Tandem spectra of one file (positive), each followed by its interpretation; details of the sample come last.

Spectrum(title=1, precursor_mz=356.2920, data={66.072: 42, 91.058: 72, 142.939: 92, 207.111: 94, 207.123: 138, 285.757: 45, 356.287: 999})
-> No confident match or formula. RT 22.0 min.

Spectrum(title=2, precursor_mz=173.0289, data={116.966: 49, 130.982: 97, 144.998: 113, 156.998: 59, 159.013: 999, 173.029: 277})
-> No confident match or formula. RT 22.2 min.

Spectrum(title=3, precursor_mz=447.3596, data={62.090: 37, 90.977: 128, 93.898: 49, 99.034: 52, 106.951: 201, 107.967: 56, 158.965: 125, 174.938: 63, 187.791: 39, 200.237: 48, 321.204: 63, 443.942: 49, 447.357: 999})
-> Unassigned. RT 22.2 min.

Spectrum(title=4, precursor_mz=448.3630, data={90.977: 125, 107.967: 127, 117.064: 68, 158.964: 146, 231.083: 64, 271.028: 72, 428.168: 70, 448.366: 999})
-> Unassigned. RT 22.5 min.

Spectrum(title=5, precursor_mz=336.3257, precursor_charge="1+", data={55.055: (206, "C4H7+"), 57.070: (321, "C4H9+"), 67.054: (297, "C5H7+"), 69.070: (583, "C5H9+"), 71.086: (234, "C5H11+"), 81.070: (893, "C6H9+"), 83.086: (787, "C6H11+"), 85.101: (146, "C6H13+"), 86.060: (127, "C4H8NO+"), 95.086: (999, "C7H11+"), 97.065: (194, "C6H9O+"), 97.101: (657, "C7H13+"), 100.076: (216, "C5H10NO+"), 107.086: (123, "C8H11+"), 109.101: (707, "C8H13+"), 111.081: (164, "C7H11O+"), 111.117: (317, "C8H15+"), 114.091: (231, "C6H12NO+"), 119.086: (127, "C9H11+"), 121.101: (392, "C9H13+"), 123.117: (420, "C9H15+"), 125.096: (125, "C8H13O+"), 128.107: (266, "C7H14NO+"), 133.101: (164, "C10H13+"), 135.117: (337, "C10H15+"), 137.133: (253, "C10H17+"), 139.112: (118, "C9H15O+"), 142.123: (136, "C8H16NO+"), 147.117: (183, "C11H15+"), 149.133: (291, "C11H17+"), 151.149: (159, "C11H19+"), 161.133: (176, "C12H17+"), 175.149: (149, "C13H19+"), 301.289: (571, "C22H37+"), 319.300: (942, "C22H39O+"), 336.326: (423, "C22H42NO+ precursor")})
-> Ion C22H42NO+, likely [M+H]+ of C22H41NO; structure open. Confidence 0.94. RT 22.6 min.

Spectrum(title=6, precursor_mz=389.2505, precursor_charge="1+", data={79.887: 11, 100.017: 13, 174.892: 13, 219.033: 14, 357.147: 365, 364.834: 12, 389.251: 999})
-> No annotation. RT 23.1 min.

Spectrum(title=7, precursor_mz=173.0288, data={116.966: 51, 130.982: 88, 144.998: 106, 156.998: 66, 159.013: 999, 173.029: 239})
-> Unknown. RT 23.1 min.

Spectrum(title=8, precursor_mz=663.4539, precursor_charge="1+", data={57.070: 40, 383.141: (52, "C22H24O4P+"), 439.204: (320, "C26H32O4P+"), 495.266: (999, "C30H40O4P+"), 551.329: (185, "C34H48O4P+")})
-> [M+H]+ of Tris(2,4-di-tert-butylphenyl)phosphate (C42H63O4P); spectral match. CC(C)(C)c1ccc(OP(=O)(Oc2ccc(C(C)(C)C)cc2C(C)(C)C)Oc2ccc(C(C)(C)C)cc2C(C)(C)C)c(C(C)(C)C)c1. RT 23.3 min.

Spectrum(title=9, precursor_mz=675.6763, precursor_charge="1+", data={55.055: (124, "C4H7+"), 57.070: (495, "C4H9+"), 67.054: (177, "C5H7+"), 69.070: (571, "C5H9+"), 71.086: (443, "C5H11+"), 81.070: (473, "C6H9+"), 83.086: (904, "C6H11+"), 85.101: (266, "C6H13+"), 95.086: (606, "C7H11+"), 97.065: (171, "C6H9O+"), 97.101: (947, "C7H13+"), 100.076: (280, "C5H10NO+"), 107.086: (164, "C8H11+"), 109.101: (488, "C8H13+"), 111.081: (236, "C7H11O+"), 111.117: (522, "C8H15+"), 114.092: (369, "C6H12NO+"), 121.101: (334, "C9H13+"), 123.117: (287, "C9H15+"), 125.096: (190, "C8H13O+"), 125.133: (215, "C9H17+"), 128.107: (289, "C7H14NO+"), 135.117: (501, "C10H15+"), 137.133: (160, "C10H17+"), 139.112: (187, "C9H15O+"), 142.123: (202, "C8H16NO+"), 149.133: (416, "C11H17+"), 153.128: (132, "C10H17O+"), 156.138: (137, "C9H18NO+"), 163.148: (209, "C12H19+"), 170.154: (133, "C10H20NO+"), 177.164: (164, "C13H21+"), 184.170: (119, "C11H22NO+"), 303.305: (681, "C22H39+"), 321.315: (626, "C22H41O+"), 338.342: (999, "C22H44NO+")})
-> The ion is C44H87N2O2+. Class: Fatty Acyls. Confidence 0.99. RT 23.5 min.

Spectrum(title=10, precursor_mz=321.3145, precursor_charge="1+", data={55.055: (224, "C4H7+"), 57.034: (41, "C3H5O+"), 57.070: (395, "C4H9+"), 67.054: (265, "C5H7+"), 69.070: (807, "C5H9+"), 71.049: (55, "C4H7O+"), 71.086: (289, "C5H11+"), 79.054: (44, "C6H7+"), 81.070: (655, "C6H9+"), 83.086: (982, "C6H11+"), 85.065: (79, "C5H9O+"), 85.101: (191, "C6H13+"), 93.070: (101, "C7H9+"), 95.086: (806, "C7H11+"), 97.065: (106, "C6H9O+"), 97.101: (999, "C7H13+"), 99.081: (85, "C6H11O+"), 107.086: (117, "C8H11+"), 109.101: (536, "C8H13+"), 111.081: (99, "C7H11O+"), 111.117: (534, "C8H15+"), 113.096: (49, "C7H13O+"), 121.101: (307, "C9H13+"), 123.117: (313, "C9H15+"), 125.096: (41, "C8H13O+"), 125.133: (135, "C9H17+"), 135.117: (370, "C10H15+"), 137.133: (144, "C10H17+"), 149.133: (232, "C11H17+"), 151.148: (86, "C11H19+"), 163.148: (122, "C12H19+"), 165.164: (43, "C12H21+"), 177.164: (53, "C13H21+"), 205.195: 35, 303.305: (421, "C22H39+"), 321.315: (922, "C22H41O+ precursor")})
-> The ion is C22H41O+. Confidence 1.00. RT 23.5 min.

Spectrum(title=11, precursor_mz=663.4534, precursor_charge="1+", data={57.070: 35, 383.141: (52, "C22H24O4P+"), 439.204: (330, "C26H32O4P+"), 495.267: (999, "C30H40O4P+"), 551.329: (210, "C34H48O4P+")})
-> Tris(2,4-di-tert-butylphenyl)phosphate, C42H63O4P, [M+H]+, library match (level 2). SMILES CC(C)(C)c1ccc(OP(=O)(Oc2ccc(C(C)(C)C)cc2C(C)(C)C)Oc2ccc(C(C)(C)C)cc2C(C)(C)C)c(C(C)(C)C)c1. RT 23.6 min.

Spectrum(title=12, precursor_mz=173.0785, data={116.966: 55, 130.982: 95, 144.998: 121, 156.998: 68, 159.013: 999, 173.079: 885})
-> No confident match or formula. RT 23.7 min.

Spectrum(title=13, precursor_mz=521.3815, precursor_charge="1+", data={57.070: (569, "C4H9+"), 67.054: (92, "C5H7+"), 71.086: (130, "C5H11+"), 81.070: (133, "C6H9+"), 85.101: (115, "C6H13+"), 95.086: (159, "C7H11+"), 109.101: (148, "C8H13+"), 127.112: (999, "C8H15O+"), 137.133: (55, "C10H17+"), 155.143: (391, "C10H19O+"), 327.253: (494, "C19H35O4+"), 349.235: (182, "C19H34NaO4+"), 355.285: (865, "C21H39O4+"), 377.267: (259, "C21H38NaO4+"), 521.382: (384, "C29H54NaO6+ precursor")})
-> Ion C29H54NaO6+, likely [M+Na]+ of C29H54O6; structure open. Class: Glycerolipids. Confidence 1.00. RT 24.5 min.

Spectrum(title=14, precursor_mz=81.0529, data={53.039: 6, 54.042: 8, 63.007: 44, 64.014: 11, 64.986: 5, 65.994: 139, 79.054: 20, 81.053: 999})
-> No annotation. RT 24.5 min.

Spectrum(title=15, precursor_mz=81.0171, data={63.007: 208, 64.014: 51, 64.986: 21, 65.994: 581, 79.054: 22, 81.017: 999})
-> No confident match or formula. RT 25.3 min.

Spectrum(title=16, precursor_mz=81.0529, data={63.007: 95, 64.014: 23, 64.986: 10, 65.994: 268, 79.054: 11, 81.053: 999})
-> Unknown. RT 25.3 min.

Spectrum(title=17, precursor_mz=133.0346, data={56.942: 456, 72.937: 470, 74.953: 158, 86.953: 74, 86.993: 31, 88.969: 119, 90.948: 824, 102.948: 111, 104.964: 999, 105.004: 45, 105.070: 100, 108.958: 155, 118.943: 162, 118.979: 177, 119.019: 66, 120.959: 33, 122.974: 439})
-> No annotation. RT 25.3 min.

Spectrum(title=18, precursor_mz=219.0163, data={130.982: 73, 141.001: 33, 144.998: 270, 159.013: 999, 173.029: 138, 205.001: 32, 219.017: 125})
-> Unknown. RT 25.8 min.

Spectrum(title=19, precursor_mz=197.1172, precursor_charge="1+", data={57.070: (62, "C4H9+"), 81.070: (68, "C6H9+"), 93.070: (55, "C7H9+"), 95.049: (51, "C6H7O+"), 95.086: (126, "C7H11+"), 104.964: 54, 107.086: (212, "C8H11+"), 109.065: (61, "C7H9O+"), 109.101: (149, "C8H13+"), 119.086: (237, "C9H11+"), 123.081: (87, "C8H11O+"), 130.982: 61, 133.101: (215, "C10H13+"), 134.956: 245, 135.117: (274, "C10H15+"), 137.060: (72, "C8H9O2+"), 137.096: (355, "C9H13O+"), 141.055: (92, "C7H9O3+"), 144.998: 211, 147.081: (55, "C10H11O+"), 150.951: 275, 151.112: (193, "C10H15O+"), 152.967: 137, 155.086: 66, 155.107: (54, "C9H15O2+"), 159.013: 54, 161.096: (188, "C11H13O+"), 164.967: 68, 165.055: 55, 168.962: 82, 168.981: 82, 169.102: 83, 179.107: (864, "C11H15O2+"), 182.978: 122, 183.051: 105, 197.118: (999, "C11H17O3+ precursor")})
-> Ion C11H17O3+, likely [M+H]+ of C11H16O3; structure open. Confidence 0.97. RT 26.4 min.
Candidates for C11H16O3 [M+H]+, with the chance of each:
- 24% Loliolide, CC1(C)CC(O)CC2(C)OC(=O)C=C12
- 5% Pestalafuranone G, CC=CC1=C(CCC(C)O)COC1=O
- 3% CC1C=C(CO)C2(C)COC(=O)C12C
- 68% something else

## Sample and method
Instrument: Q Exactive HF
Sample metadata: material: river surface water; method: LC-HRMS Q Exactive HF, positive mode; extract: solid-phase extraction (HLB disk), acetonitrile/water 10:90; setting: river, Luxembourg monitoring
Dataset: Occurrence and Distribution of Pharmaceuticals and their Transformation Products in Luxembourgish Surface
